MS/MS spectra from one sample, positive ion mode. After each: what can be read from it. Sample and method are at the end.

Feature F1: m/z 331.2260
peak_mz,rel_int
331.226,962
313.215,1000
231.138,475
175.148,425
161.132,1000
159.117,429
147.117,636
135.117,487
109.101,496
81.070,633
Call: Level 3: related to the [M+H-H2O]+ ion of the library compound, CC(CC(=O)O)C1CCC2C3CC(O)C4CC(O)CCC4(C)C3CCC12C, with -C2H6 (-30.0470 Da). That gives C21H31O3+. Treat the relationship as a lead only. RT 3.6 min.
Fragment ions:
109.101 = C8H13+
135.117 = C10H15+
147.117 = C11H15+
159.117 = C12H15+
161.132 = C12H17+
175.148 = C13H19+
231.138 = C15H19O2+
313.215 = C21H29O2+ loss of H2O
331.226 = C21H31O3+ precursor

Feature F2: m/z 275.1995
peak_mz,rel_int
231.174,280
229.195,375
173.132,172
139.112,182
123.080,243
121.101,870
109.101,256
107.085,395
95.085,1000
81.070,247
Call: Composition C18H27O2+; not identified further. RT 3.3 min.
Fragment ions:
81.070 = C6H9+
95.085 = C7H11+
107.085 = C8H11+
109.101 = C8H13+
121.101 = C9H13+
123.080 = C8H11O+
139.112 = C9H15O+
173.132 = C13H17+
229.195 = C17H25+ loss of CH2O2
231.174 = C16H23O+ loss of C2H4O

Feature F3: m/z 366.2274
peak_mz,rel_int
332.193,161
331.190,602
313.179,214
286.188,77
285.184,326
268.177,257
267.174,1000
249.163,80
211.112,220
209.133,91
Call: C20H32NO5+; most likely C20H28O5 as [M+NH4]+. No structure assigned. Class: Prenol lipids. RT 3.5 min.
Fragment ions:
249.163 = C19H21+
267.174 = C19H23O+ loss of CH9NO4
285.184 = C19H25O2+ loss of CH7NO3
313.179 = C20H25O3+ loss of 2 H2O + NH3
331.190 = C20H27O4+ loss of H2O + NH3

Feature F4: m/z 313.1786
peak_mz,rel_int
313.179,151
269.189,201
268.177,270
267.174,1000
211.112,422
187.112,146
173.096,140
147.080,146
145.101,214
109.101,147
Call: Composition C20H25O3+; not identified further. RT 3.5 min.
Fragment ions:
109.101 = C8H13+
145.101 = C11H13+
147.080 = C10H11O+
173.096 = C12H13O+
187.112 = C13H15O+
211.112 = C15H15O+
267.174 = C19H23O+ loss of CH2O2
269.189 = C19H25O+ loss of CO2
313.179 = C20H25O3+ precursor

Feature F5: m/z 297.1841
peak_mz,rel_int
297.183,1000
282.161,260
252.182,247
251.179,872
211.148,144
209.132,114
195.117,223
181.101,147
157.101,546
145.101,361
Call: Composition C20H25O2+; not identified further. RT 3.4 min.
Chance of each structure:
CC(C)(O)c1ccc2c(c1)C(O)CC1C(C)(C(=O)O)CCCC21C as [M+H-2H2O]+ 0.19
C=C(C)c1ccc2c(c1)C=CC1C(C)(C(=O)O)CCCC21C as [M+H]+ 0.05
something else 0.76
Fragment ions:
145.101 = C11H13+
157.101 = C12H13+
181.101 = C14H13+
195.117 = C15H15+
209.132 = C16H17+ loss of C4H8O2
211.148 = C16H19+ loss of C4H6O2
251.179 = C19H23+ loss of CH2O2
297.183 = C20H25O2+ precursor

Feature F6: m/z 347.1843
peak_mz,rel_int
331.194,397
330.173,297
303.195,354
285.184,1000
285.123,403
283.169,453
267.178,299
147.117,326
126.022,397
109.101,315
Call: Composition C20H27O5+; not identified further. RT 3.6 min.
Fragment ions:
109.101 = C8H13+
147.117 = C11H15+
283.169 = C19H23O2+ loss of CH2O2 + H2O
285.184 = C19H25O2+ loss of CH2O3
303.195 = C19H27O3+ loss of CO2

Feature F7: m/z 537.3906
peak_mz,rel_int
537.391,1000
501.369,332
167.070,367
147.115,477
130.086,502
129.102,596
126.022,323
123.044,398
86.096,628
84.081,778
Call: C30H53N2O6+; most likely C30H52N2O6 as [M+H]+. No structure assigned. Class: Steroids and steroid derivatives. RT 3.5 min.
Chance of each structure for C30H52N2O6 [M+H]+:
Lys-CA, CC(CCC(=O)NC(CCCCN)C(=O)O)C1CCC2C3C(O)CC4CC(O)CCC4(C)C3CC(O)C12C 0.10
Lys-bMCA, CC(CCC(=O)NC(CCCCN)C(=O)O)C1CCC2C3C(O)C(O)C4CC(O)CCC4(C)C3CCC12C (in silico) 0.06
something else 0.84
Fragment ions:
84.081 = C5H10N+
86.096 = C5H12N+
123.044 = C7H7O2+
129.102 = C6H13N2O+
130.086 = C6H12NO2+
167.070 = C9H11O3+
501.369 = C30H49N2O4+ loss of 2 H2O
537.391 = C30H53N2O6+ precursor

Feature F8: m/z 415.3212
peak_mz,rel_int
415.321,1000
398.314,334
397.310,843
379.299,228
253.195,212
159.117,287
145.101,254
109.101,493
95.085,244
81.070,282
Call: Composition C27H43O3+; not identified further. Class: Steroids and steroid derivatives. RT 3.8 min.
Fragment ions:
81.070 = C6H9+
95.085 = C7H11+
109.101 = C8H13+
145.101 = C11H13+
159.117 = C12H15+
253.195 = C19H25+
379.299 = C27H39O+ loss of 2 H2O
397.310 = C27H41O2+ loss of H2O
415.321 = C27H43O3+ precursor

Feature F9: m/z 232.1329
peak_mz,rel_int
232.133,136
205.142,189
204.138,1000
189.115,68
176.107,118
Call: Composition C14H18NO2+; not identified further. RT 3.7 min.
Fragment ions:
176.107 = C11H14NO+ loss of C3H4O
204.138 = C13H18NO+ loss of CO
232.133 = C14H18NO2+ precursor

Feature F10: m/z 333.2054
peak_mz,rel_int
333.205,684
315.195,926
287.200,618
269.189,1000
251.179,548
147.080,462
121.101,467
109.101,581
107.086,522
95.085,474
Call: Composition C20H29O4+; not identified further. RT 3.3 min.
Fragment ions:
95.085 = C7H11+
107.086 = C8H11+
109.101 = C8H13+
121.101 = C9H13+
147.080 = C10H11O+
251.179 = C19H23+ loss of CH6O4
269.189 = C19H25O+ loss of CH2O2 + H2O
287.200 = C19H27O2+ loss of CH2O2
315.195 = C20H27O3+ loss of H2O
333.205 = C20H29O4+ precursor

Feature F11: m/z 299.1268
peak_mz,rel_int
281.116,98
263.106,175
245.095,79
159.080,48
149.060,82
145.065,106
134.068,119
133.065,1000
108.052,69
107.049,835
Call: [M+H]+ of Enterolactone (C18H18O4); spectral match. O=C1OCC(Cc2cccc(O)c2)C1Cc1cccc(O)c1 Regioisomers cannot be ruled out by MS2. (Lignans, neolignans and related compounds > Furanoid lignans). RT 3.8 min.
Fragment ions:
107.049 = C7H7O+ from *Cc1cccc(O)c1
133.065 = C9H9O+
145.065 = C10H9O+
149.060 = C9H9O2+
159.080 = C11H11O+
245.095 = C18H13O+ loss of 3 H2O
263.106 = C18H15O2+ loss of 2 H2O
281.116 = C18H17O3+ loss of H2O

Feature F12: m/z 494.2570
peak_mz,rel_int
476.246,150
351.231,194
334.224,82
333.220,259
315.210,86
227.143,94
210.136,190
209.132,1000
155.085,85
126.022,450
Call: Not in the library, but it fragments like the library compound (CC(CCC(=O)NCCS(=O)(=O)O)C1CCC2C3C=CC4CC(=O)CCC4(C)C3CC(O)C12C) offset by -2.0157 = -H2. Likely C26H39NO6S, observed as [M+H]+. The formula is firmer than the structure. RT 3.6 min.
Fragment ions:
126.022 = C2H8NO3S+
155.085 = C12H11+
209.132 = C16H17+
227.143 = C16H19O+
315.210 = C24H27+
333.220 = C24H29O+
351.231 = C24H31O2+
476.246 = C26H38NO5S+ loss of H2O

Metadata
Organism: Mus musculus
Acquired on: Q Exactive
Preparation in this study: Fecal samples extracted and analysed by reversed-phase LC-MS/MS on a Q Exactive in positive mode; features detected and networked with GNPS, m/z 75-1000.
Medium: high-fat diet
Material: feces
Time: age 14 weeks
Treatment: intermittent hypoxia and hypercapnia
Health: obstructive sleep apnea model
Method: RPLC positive mode Q Exactive
Genotype: Ldlr knockout
Study: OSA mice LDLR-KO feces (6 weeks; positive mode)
